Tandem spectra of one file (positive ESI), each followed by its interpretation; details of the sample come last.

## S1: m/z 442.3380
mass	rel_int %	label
81.0702	2.74
83.0857	8.86	C6H11+
87.0443	6.66	C4H7O2+
87.0806	5.05	C5H11O+
89.0598	100.00	C4H9O2+
99.0805	4.20	C6H11O+
101.0599	4.53	C5H9O2+
101.0962	38.21	C6H13O+
103.0755	10.21	C5H11O2+
107.0700	2.53
115.0755	6.65	C6H11O2+
117.0911	42.97	C6H13O2+
131.1067	10.44	C7H15O2+
133.0861	4.65
145.1225	45.31	C8H17O2+
147.1018	7.19	C7H15O3+
161.1174	2.77
175.1332	20.79	C9H19O3+
189.1487	24.98	C10H21O3+
203.1643	5.36	C11H23O3+
233.1748	6.39	C12H25O4+
425.3116	9.39	C21H45O8+ loss of NH3
-> Likely formula C21H44O8 ([M+NH4]+, ion C21H48NO8+). Class: Organooxygen compounds. Retention 7.9 min.
Ranked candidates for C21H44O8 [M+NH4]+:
- CCCCOCCOCCOCCOCCOCCOCCOCCOC(C)C (0.14)
- CCCCOCCOCCOCCOCCOCCOCCOCCOCCC (in silico) (0.08)
- not listed (0.78)

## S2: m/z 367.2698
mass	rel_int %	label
81.0701	14.12	C6H9+
89.0598	56.10	C4H9O2+
95.0855	13.65	C7H11+
103.0755	36.72	C5H11O2+
105.0700	12.38	C8H9+
107.0854	12.84	C8H11+
113.0598	69.58	C6H9O2+
115.0755	18.01	C6H11O2+
115.1119	15.19	C7H15O+
117.0550	13.53	C5H9O3+
117.0911	100.00	C6H13O2+
119.0856	12.66	C9H11+
133.0861	35.94
133.1012	15.69
145.1015	10.55	C11H13+
159.1173	10.38	C12H15+
159.1381	21.91	C9H19O2+
175.1332	26.00	C9H19O3+
229.1221	12.48
271.1333	10.99
289.1439	11.83
367.2675	20.61	C18H39O7+ (precursor)
-> Likely formula C18H38O7 ([M+H]+, ion C18H39O7+). Class: Organooxygen compounds. Retention 7.4 min.

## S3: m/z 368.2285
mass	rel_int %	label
83.0858	4.17	C6H11+
87.0442	6.71	C4H7O2+
87.0807	2.22
89.0599	7.65	C4H9O2+
97.0651	3.13
101.0597	2.46
115.0755	2.20
117.0548	100.00	C5H9O3+
117.0909	3.22
129.0912	29.49	C7H13O2+
130.0866	3.74
131.0704	12.27	C6H11O3+
133.0861	3.08
145.0861	44.41	C7H13O3+
161.0811	8.97	C7H13O4+
189.1127	2.88
195.1231	3.39
240.1600	3.97
305.1756	2.16
333.1703	3.92
350.2348	5.86
351.2754	2.15
-> Likely formula C16H30O8 ([M+NH4]+, ion C16H34NO8+). Retention 7.5 min.
Ranked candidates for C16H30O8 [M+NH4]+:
- CCOC(=O)CCOCCOCCOCCOCCC(=O)OCC (0.10)
- not listed (0.90)

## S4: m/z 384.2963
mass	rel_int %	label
87.0442	7.91	C4H7O2+
87.0806	5.32	C5H11O+
89.0598	100.00	C4H9O2+
101.0599	5.08	C5H9O2+
101.0962	6.98	C6H13O+
103.0755	73.19	C5H11O2+
113.0598	17.55	C6H9O2+
115.0755	3.77
115.1119	47.68	C7H15O+
117.0547	18.27	C5H9O3+
117.0911	21.59	C6H13O2+
131.1068	11.53	C7H15O2+
133.0860	83.59
145.1225	5.68	C8H17O2+
147.1017	20.90	C7H15O3+
159.1382	78.81	C9H19O2+
175.1332	10.58	C9H19O3+
177.1124	11.68	C8H17O4+
191.1279	11.38	C9H19O4+
235.1541	5.73
253.1649	20.46	C11H25O6+
367.2694	41.87	C18H39O7+ loss of NH3
-> Likely formula C18H38O7 ([M+NH4]+, ion C18H42NO7+). Class: Organooxygen compounds. Retention 7.4 min.

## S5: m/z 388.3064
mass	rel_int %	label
79.0544	8.44	C6H7+
81.0701	14.11	C6H9+
83.0858	11.88	C6H11+
89.0598	8.32
91.0542	7.27	C7H7+
93.0701	12.44	C7H9+
95.0857	7.79	C7H11+
97.1013	39.55	C7H13+
99.0805	33.47	C6H11O+
107.0857	23.46	C8H11+
109.1012	7.93	C8H13+
121.1014	7.34	C9H13+
125.0963	54.39	C8H13O+
135.0806	19.54	C9H11O+
151.1119	6.83	C10H15O+
153.0911	10.41	C9H13O2+
203.1278	31.37	C10H19O4+
270.2067	100.00	C15H28NO3+
277.2163	14.22	C18H29O2+
352.2859	14.78	C21H38NO3+ loss of 2 H2O
370.2956	22.41	C21H40NO4+ loss of H2O
388.3061	51.46	C21H42NO5+ (precursor)
-> Tentative composition C21H42NO5+. Retention 7.5 min.

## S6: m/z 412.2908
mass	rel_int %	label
81.0701	1.06
85.0649	2.20
87.0442	11.06	C4H7O2+
89.0599	2.40
99.0805	1.47
115.0755	3.30
117.0547	5.02	C5H9O3+
117.0911	24.45	C6H13O2+
129.0913	1.04
131.0704	38.89	C6H11O3+
133.0863	1.10
145.0861	100.00	C7H13O3+
175.0975	2.36
175.1330	11.23	C9H19O3+
189.1123	1.01
203.1276	3.28
233.1744	2.84
395.2635	3.30
-> Likely formula C19H38O8 ([M+NH4]+, ion C19H42NO8+). Retention 7.6 min.
Ranked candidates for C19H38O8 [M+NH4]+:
- CCCCOCCOCCOCCOCCOCCOCCC(=O)OCC (0.46)
- CCC(C)COCCOCCOCCOCCOCCOCCC(=O)OC (0.04)
- not listed (0.50)

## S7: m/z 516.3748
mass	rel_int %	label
83.0857	9.63	C6H11+
85.0650	2.42
87.0443	11.25	C4H7O2+
87.0806	3.44
89.0599	100.00	C4H9O2+
97.0650	3.14
100.0758	4.34
101.0963	37.82	C6H13O+
103.0755	4.27	C5H11O2+
113.0598	5.41	C6H9O2+
115.0756	10.72	C6H11O2+
117.0912	10.97	C6H13O2+
131.0706	4.87	C6H11O3+
131.1069	5.42	C7H15O2+
133.0860	19.31
145.1225	44.07	C8H17O2+
147.1018	2.69
159.1019	2.87
173.1179	2.54
175.1328	3.55
177.1125	10.57	C8H17O4+
189.1487	27.34	C10H21O3+
-> Likely formula C24H50O10 ([M+NH4]+, ion C24H54NO10+). Class: Organooxygen compounds. Retention 7.4 min.
Ranked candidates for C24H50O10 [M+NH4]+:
- CCCCOCCOCCOCCOCCOCCOCCOCCOCCOCCOCC (0.22)
- not listed (0.78)

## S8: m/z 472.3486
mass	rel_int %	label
83.0857	7.07	C6H11+
87.0442	15.62	C4H7O2+
87.0806	5.56	C5H11O+
89.0599	100.00	C4H9O2+
101.0599	5.77	C5H9O2+
101.0963	22.03	C6H13O+
103.0755	23.45	C5H11O2+
115.0756	3.54
117.0548	70.75	C5H9O3+
117.0912	10.50	C6H13O2+
129.0910	3.86
131.0702	4.11	C6H11O3+
131.1070	5.08	C7H15O2+
133.0861	38.11
145.1225	21.83	C8H17O2+
147.1017	7.69	C7H15O3+
159.1381	11.74	C9H19O2+
161.0811	6.41	C7H13O4+
177.1124	15.06	C8H17O4+
189.1487	8.21	C10H21O3+
203.1642	4.09	C11H23O3+
330.2285	4.11
-> Likely formula C22H46O9 ([M+NH4]+, ion C22H50NO9+). Class: Organooxygen compounds. Retention 7.5 min.

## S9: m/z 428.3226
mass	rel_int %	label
83.0858	8.08	C6H11+
87.0442	9.66	C4H7O2+
87.0806	8.80	C5H11O+
89.0599	100.00	C4H9O2+
101.0599	4.63	C5H9O2+
101.0962	35.91	C6H13O+
103.0755	10.42	C5H11O2+
107.0704	2.98
117.0548	7.32	C5H9O3+
117.0911	9.07	C6H13O2+
131.0705	3.31
131.1068	7.74	C7H15O2+
133.0861	39.99
145.1225	27.27	C8H17O2+
147.1017	3.87
159.1381	16.38	C9H19O2+
175.1333	3.70
177.1124	9.84	C8H17O4+
189.1487	16.20	C10H21O3+
203.1650	3.14
411.2962	6.97	C20H43O8+ loss of NH3
428.3219	8.41	C20H46NO8+ (precursor)
-> Likely formula C20H42O8 ([M+NH4]+, ion C20H46NO8+). Class: Organooxygen compounds. Retention 7.4 min.

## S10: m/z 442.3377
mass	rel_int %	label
81.0701	3.82
87.0442	22.31	C4H7O2+
89.0598	6.64	C4H9O2+
97.0649	3.99
99.0805	9.34	C6H11O+
101.0961	1.51
103.0391	12.10	C4H7O3+
103.0755	4.94	C5H11O2+
107.0702	1.56
115.0755	3.86
117.0547	100.00	C5H9O3+
117.0911	25.71	C6H13O2+
131.0706	1.80
131.1069	1.83
133.0860	4.32
143.1069	7.87	C8H15O2+
159.1018	91.70	C8H15O3+
161.0810	11.32	C7H13O4+
175.1331	10.14	C9H19O3+
187.1329	3.48
203.1279	10.22	C10H19O4+
233.1749	3.74
-> Likely formula C21H44O8 ([M+NH4]+, ion C21H48NO8+). Retention 7.6 min.

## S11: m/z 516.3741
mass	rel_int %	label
87.0442	12.92	C4H7O2+
89.0598	100.00	C4H9O2+
101.0601	4.08	C5H9O2+
103.0754	37.30	C5H11O2+
115.0755	9.53	C6H11O2+
115.1119	24.24	C7H15O+
117.0912	9.13	C6H13O2+
126.0916	3.36
131.0701	7.67	C6H11O3+
131.1068	5.08	C7H15O2+
133.0860	69.38
147.1019	4.20	C7H15O3+
159.1381	44.53	C9H19O2+
175.1329	4.68	C9H19O3+
177.1124	25.51	C8H17O4+
191.1280	4.36	C9H19O4+
195.1222	3.74
203.1645	3.65
235.1552	4.01	C11H23O5+
385.2440	4.06	C17H37O9+
391.1498	15.76
499.3476	4.95	C24H51O10+ loss of NH3
-> Likely formula C24H50O10 ([M+NH4]+, ion C24H54NO10+). Class: Organooxygen compounds. Retention 7.7 min.

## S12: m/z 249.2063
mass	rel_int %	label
81.0701	4.15	C6H9+
87.0443	5.53	C4H7O2+
97.1012	8.36	C7H13+
99.0805	7.70	C6H11O+
101.0962	11.63	C6H13O+
103.0391	8.71	C4H7O3+
103.0755	6.14	C5H11O2+
105.0700	8.78	C8H9+
115.1119	65.62	C7H15O+
117.0911	100.00	C6H13O2+
119.0857	4.93	C9H11+
133.1014	4.38
133.1225	4.22	C7H17O2+
147.0807	4.22
161.0959	4.36
173.1538	12.94	C10H21O2+ loss of C3H8O2
175.1119	4.50
189.0912	5.49
189.1274	4.88
203.1433	17.66
231.1381	7.37
249.2058	5.16	C13H29O4+ (precursor)
-> Likely formula C13H28O4 ([M+H]+, ion C13H29O4+). Class: Organooxygen compounds. Retention 7.9 min.

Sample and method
Source given for the study: environmental samples
MS platform: Q Exactive
This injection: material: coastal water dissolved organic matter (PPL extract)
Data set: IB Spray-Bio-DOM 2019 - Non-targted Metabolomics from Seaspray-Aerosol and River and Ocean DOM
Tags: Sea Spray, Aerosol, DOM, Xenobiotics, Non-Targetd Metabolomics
